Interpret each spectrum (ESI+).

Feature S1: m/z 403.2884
(119.085 35) = C9H11+|(121.103 29) = C9H13+|(133.103 57) = C10H13+|(135.080 35) = C9H11O+|(145.100 52) = C11H13+|
(147.118 52) = C11H15+|(159.118 45) = C12H15+|(161.134 64) = C12H17+|(173.133 49) = C13H17+|(197.136 43)|
(199.112 36) = C14H15O+|(225.132 31)|(227.146 30) = C16H19O+|(229.159 33) = C16H21O+|(307.242 62) = C23H31+ (loss of C2H8O4)|
(309.259 44) = C23H33+ (loss of C2H6O4)|(335.238 54) = C24H31O+ (loss of CH8O3)|(353.250 100) = C24H33O2+ (loss of CH6O2)
Interpretation: Composition C25H39O4+; not identified further. Likely class: Steroids and steroid derivatives. Retention time: 558 s.

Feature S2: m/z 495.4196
(133.103 11)|(140.108 12) = C8H14NO+|(142.122 16)|(165.091 14) = C10H13O2+|(201.161 48) = C10H21N2O2+|
(277.080 47)|(337.323 46) = C21H41N2O+|(338.324 11)|(401.355 11) = C26H45N2O+ (loss of C3H10O3)|(417.384 16) = C27H49N2O+ (loss of C2H6O3)|
(419.365 58) = C26H47N2O2+ (loss of C3H8O2)|(420.367 18)|(459.395 12) = C29H51N2O2+ (loss of 2 H2O)|(477.408 100) = C29H53N2O3+ (loss of H2O)|(478.414 29)|
(479.419 11)|(493.320 15)|(495.422 18) = precursor
Interpretation: Level 4: C29H54N2O4 | [M+H]+. Retention time: 459 s.

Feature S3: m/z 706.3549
(135.058 19) = C4H8FN2O2+|(217.200 6)|(236.037 14)|(259.209 6) = C15H28FO2+|(327.193 12)|
(343.164 6)|(345.194 8)|(370.085 82)|(371.088 11)|(437.291 12)|
(471.324 14)|(472.328 8)|(646.335 20) = C38H41FN7O2+ (loss of C2H4O2)|(647.348 7)|(688.534 8)|
(690.409 6)|(704.527 13)|(706.354 100) = precursor
Interpretation: Formula C40H44FN7O4 ([M+H]+), rings plus double bonds: 22. No structure assigned. Retention time: 564 s.

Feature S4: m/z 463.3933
(126.091 5) = C7H12NO+|(128.108 25) = C7H14NO+|(145.134 11) = C7H17N2O+|(187.145 44) = C9H19N2O2+|(188.147 8)|
(304.301 6) = C21H38N+|(320.297 5) = C21H38NO+|(363.339 32) = C23H43N2O+|(364.343 9)|(377.354 6) = C24H45N2O+ (loss of C4H6O2)|
(387.343 6)|(403.373 12) = C26H47N2O+ (loss of C2H4O2)|(404.372 4)|(405.351 49) = C25H45N2O2+ (loss of C3H6O)|(406.355 13)|
(445.381 7) = C28H49N2O2+ (loss of H2O)|(446.384 4)|(463.394 100) = precursor
Interpretation: Composition C28H51N2O3+; not identified further. Retention time: 473 s.

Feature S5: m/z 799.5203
(411.256 100) = C26H35O4+|(412.258 22)|(413.269 13)|(426.257 4)
Interpretation: Composition C48H72NaO8+; not identified further. Likely class: Steroids and steroid derivatives. Retention time: 478 s.

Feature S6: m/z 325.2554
(105.070 42) = C8H9+|(119.085 26) = C9H11+|(135.078 25)|(145.101 63) = C11H13+|(147.118 100) = C11H15+|
(157.103 27) = C12H13+|(161.132 27) = C12H17+|(173.134 26) = C13H17+|(182.107 24)|(197.132 30) = C15H17+|
(199.148 40) = C15H19+|(211.149 32) = C16H19+|(215.182 35) = C16H23+|(269.191 30) = C19H25O+ (loss of C4H8)|(289.089 33)|
(290.093 23)|(307.246 35) = C23H31+ (loss of H2O)|(325.253 60) = precursor
Interpretation: Tentative composition C23H33O+. Retention time: 477 s.

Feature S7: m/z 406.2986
(145.102 21) = C11H13+|(147.117 42) = C11H15+|(159.117 8) = C12H15+|(161.135 9)|(165.129 9) = C11H17O+|
(199.148 10) = C15H19+|(213.165 15) = C16H21+|(243.141 7)|(245.154 6) = C16H21O2+|(307.243 14) = C23H31+ (loss of CH9NO4)|
(325.255 100) = C23H33O+ (loss of CH7NO3)|(326.260 22)|(335.239 17) = C24H31O+ (loss of H9NO3)|(353.250 43) = C24H33O2+ (loss of 2 H2O + NH3)|(354.253 9)|
(355.265 8)|(371.261 60) = C24H35O3+ (loss of H2O + NH3)|(372.266 10)
Interpretation: Ion C24H40NO4+, likely [M+NH4]+ of C24H36O4; structure open. Retention time: 480 s.
Chance of each structure for C24H36O4 [M+NH4]+: 3,12-Diketocholanic acid, CC(CCC(=O)O)C1CCC2C3CCC4CC(=O)CCC4(C)C3CC(=O)C12C 45%; 3,7-Diketocholanic acid, CC(CCC(=O)O)C1CCC2C3C(=O)CC4CC(=O)CCC4(C)C3CCC12C 7%; not listed 48%

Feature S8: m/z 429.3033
(107.087 32) = C8H11+|(133.101 47) = C10H13+|(135.118 50) = C10H15+|(145.102 44) = C11H13+|(147.117 48) = C11H15+|
(159.118 56) = C12H15+|(161.095 37) = C11H13O+|(197.132 35) = C15H17+|(199.149 33) = C15H19+|(213.165 44) = C16H21+|
(235.169 32) = C15H23O2+|(241.200 44)|(286.196 48)|(287.203 59) = C19H27O2+|(355.265 100) = C24H35O2+ (loss of C3H6O2)|
(411.292 41) = C27H39O3+ (loss of H2O)|(413.306 80)|(429.302 57) = precursor
Interpretation: Composition C27H41O4+; not identified further. Likely class: Steroids and steroid derivatives. Retention time: 457 s.

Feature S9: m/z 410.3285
(95.085 9) = C7H11+|(98.975 7)|(109.101 17) = C8H13+|(114.058 9)|(121.066 8) = C8H9O+|
(131.087 8) = C10H11+|(132.067 100) = C5H10NO3+|(133.068 8)|(135.118 10) = C10H15+|(147.116 8) = C11H15+|
(149.097 10) = C10H13O+|(149.131 9)|(155.078 8)|(157.099 8)|(175.148 11) = C13H19+|
(320.261 15) = C20H34NO2+ (loss of C4H10O2)|(349.245 9)|(392.057 7)
Interpretation: Composition C24H44NO4+; not identified further. Retention time: 536 s.
Chance of each structure for C24H43NO4 [M+H]+: 2-[[(Z)-nonadec-10-enoyl]amino]-5-oxopentanoic acid, CCCCCCCCC=CCCCCCCCCC(=O)NC(CCC=O)C(=O)O 23%; not listed 77%

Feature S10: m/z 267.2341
(91.054 19) = C7H7+|(93.071 50) = C7H9+|(95.085 100) = C7H11+|(97.066 19) = C6H9O+|(98.982 22)|
(105.071 32) = C8H9+|(106.076 17)|(107.087 72) = C8H11+|(109.102 76) = C8H13+|(121.103 48) = C9H13+|
(123.120 28)|(133.104 30)|(135.117 70) = C10H15+|(161.134 20)|(175.150 20)|
(233.217 17)|(251.243 17)|(267.237 16)
Interpretation: Composition C17H31O2+; not identified further. Retention time: 541 s.

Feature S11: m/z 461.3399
(107.087 3) = C8H11+|(121.102 3) = C9H13+|(123.056 31) = C6H7N2O+|(123.116 3) = C9H15+|(124.060 3)|
(141.067 23) = C6H9N2O2+|(145.101 3) = C11H13+|(145.135 3) = C7H17N2O+|(147.117 3) = C11H15+|(151.073 3) = C4H11N2O4+|
(159.116 3) = C12H15+|(161.134 3) = C12H17+|(173.129 2) = C8H17N2O2+|(443.329 27) = C27H43N2O3+ (loss of H2O)|(444.334 14)|
(445.334 3)|(459.330 3)|(461.342 100) = precursor
Interpretation: Composition C27H45N2O4+; not identified further. Retention time: 539 s.

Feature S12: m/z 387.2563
(105.070 31) = C8H9+|(119.087 25) = C9H11+|(133.102 25) = C10H13+|(145.103 93) = C11H13+|(147.118 34) = C11H15+|
(175.114 27) = C12H15O+|(185.133 27) = C14H17+|(197.134 24) = C15H17+|(199.150 28) = C15H19+|(211.146 32)|
(213.163 24) = C16H21+|(239.182 37) = C18H23+|(243.137 41) = C16H19O2+|(253.195 32) = C19H25+|(305.225 34) = C23H29+ (loss of CH6O4)|
(323.239 100) = C23H31O+ (loss of CH2O2 + H2O)|(333.224 26) = C24H29O+ (loss of 3 H2O)|(351.232 35) = C24H31O2+ (loss of 2 H2O)
Interpretation: Composition C24H35O4+; not identified further. Likely class: Steroids and steroid derivatives. Retention time: 460 s.

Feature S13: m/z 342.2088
(103.054 14) = C8H7+|(112.077 10) = C6H10NO+|(131.050 26) = C9H7O+|(132.055 6)|(135.044 100) = C8H7O2+|
(135.070 7)|(137.123 7)|(138.094 8)|(145.067 7)|(149.057 7)|
(154.121 9)|(161.063 16)|(171.083 7)|(171.117 6) = C13H15+|(199.115 12)|
(221.167 8)|(229.126 20)|(342.211 24) = precursor
Interpretation: Composition C21H28NO3+; not identified further. Likely class: Benzodioxoles. Retention time: 570 s.

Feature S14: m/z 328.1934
(103.054 33) = C8H7+|(131.050 100) = C9H7O+|(132.052 15)|(152.109 8) = C9H14NO+|(161.061 33) = C10H9O2+|
(167.131 10)
Interpretation: Composition C20H26NO3+; not identified further. Retention time: 535 s.

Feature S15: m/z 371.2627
(105.070 17) = C8H9+|(133.102 19) = C10H13+|(145.102 71) = C11H13+|(147.117 100) = C11H15+|(148.120 19)|
(157.102 20) = C12H13+|(159.117 26) = C12H15+|(161.133 21) = C12H17+|(185.133 19) = C14H17+|(197.133 22) = C15H17+|
(199.150 49) = C15H19+|(211.149 23) = C16H19+|(213.165 27) = C16H21+|(307.244 33) = C23H31+ (loss of CH2O2 + H2O)|(309.258 22)|
(325.256 65) = C23H33O+ (loss of CH2O2)|(326.257 21)|(335.241 16) = C24H31O+ (loss of 2 H2O)
Interpretation: Level 3: related to the [M+H-H2O]+ ion of 3-alpha-7-beta-12-keto, CC(CCC(=O)O)C1CCC2C3C(O)CC4CC(O)CCC4(C)C3CC(=O)C12C, with -H2O (-18.0106 Da). (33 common, 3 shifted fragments) Ion formula C24H35O3+. Treat the relationship as a lead only. Retention time: 475 s.

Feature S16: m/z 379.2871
(95.087 99) = C7H11+|(105.071 77) = C8H9+|(107.086 64) = C8H11+|(109.102 100) = C8H13+|(113.062 60) = C6H9O2+|
(131.086 73) = C10H11+|(133.102 67) = C10H13+|(135.081 51) = C9H11O+|(135.117 68) = C10H15+|(143.087 53) = C11H11+|
(145.102 57) = C11H13+|(147.117 57) = C11H15+|(159.117 62) = C12H15+|(161.134 60) = C12H17+|(163.147 42)|
(175.150 42) = C13H19+|(283.244 46) = C21H31+ (loss of C2H8O4)|(301.254 68) = C21H33O+ (loss of C2H6O3)
Interpretation: Composition C23H39O4+; not identified further. Retention time: 568 s.

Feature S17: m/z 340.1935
(103.054 46) = C8H7+|(112.076 53) = C6H10NO+|(113.078 12)|(131.050 100) = C9H7O+|(132.054 15)|
(135.045 9) = C8H7O2+|(136.075 8) = C8H10NO+|(138.090 37)|(151.097 8)|(161.060 31) = C10H9O2+|
(162.127 9) = C11H16N+|(164.108 42) = C10H14NO+|(178.123 12) = C11H16NO+|(179.131 68)|(180.135 8)|
(227.105 8)|(255.103 9) = C16H15O3+ (loss of C5H11N)|(340.192 33) = precursor
Interpretation: Composition C21H26NO3+; not identified further. Likely class: Benzodioxoles. Retention time: 553 s.

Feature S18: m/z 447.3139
(109.101 13) = C8H13+|(131.086 12) = C10H11+|(145.103 11) = C11H13+|(157.100 12)|(183.117 13) = C14H15+|
(211.147 11) = C16H19+|(249.164 16)|(251.182 19)|(267.174 25)|(268.181 14)|
(269.190 15) = C19H25O+|(286.194 56)|(287.199 15)|(393.281 43) = C27H37O2+ (loss of 3 H2O)|(411.293 72) = C27H39O3+ (loss of 2 H2O)|
(412.295 21)|(429.302 100) = C27H41O4+ (loss of H2O)|(430.306 29)
Interpretation: Composition C27H43O5+; not identified further. Retention time: 458 s.

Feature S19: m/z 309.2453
(91.056 57) = C7H7+|(93.072 75) = C7H9+|(95.087 100) = C7H11+|(96.091 23)|(97.065 19) = C6H9O+|
(105.071 75) = C8H9+|(106.080 21)|(107.087 87) = C8H11+|(108.091 22)|(109.102 61) = C8H13+|
(119.088 33)|(121.102 76) = C9H13+|(133.102 19) = C10H13+|(135.118 78) = C10H15+|(147.119 39)|
(149.130 15)|(204.994 18)|(273.091 24)
Interpretation: Composition C19H33O3+; not identified further. Retention time: 528 s.

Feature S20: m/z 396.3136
(95.051 8) = C6H7O+|(95.086 7) = C7H11+|(107.085 15) = C8H11+|(109.103 7) = C8H13+|(119.087 9) = C9H11+|
(121.102 14) = C9H13+|(131.088 7)|(135.117 20) = C10H15+|(140.143 7) = C9H18N+|(145.100 7)|
(149.131 14)|(161.135 6)|(171.116 10)|(223.156 6)|(236.239 100) = C16H30N+|
(237.240 17)|(320.267 9)|(378.299 10) = C23H40NO3+ (loss of H2O)
Interpretation: Tentative composition C23H42NO4+. Retention time: 480 s.

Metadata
The study covers: Homo sapiens, Rattus norvegicus
Mass spectrometer: maXis
Preparation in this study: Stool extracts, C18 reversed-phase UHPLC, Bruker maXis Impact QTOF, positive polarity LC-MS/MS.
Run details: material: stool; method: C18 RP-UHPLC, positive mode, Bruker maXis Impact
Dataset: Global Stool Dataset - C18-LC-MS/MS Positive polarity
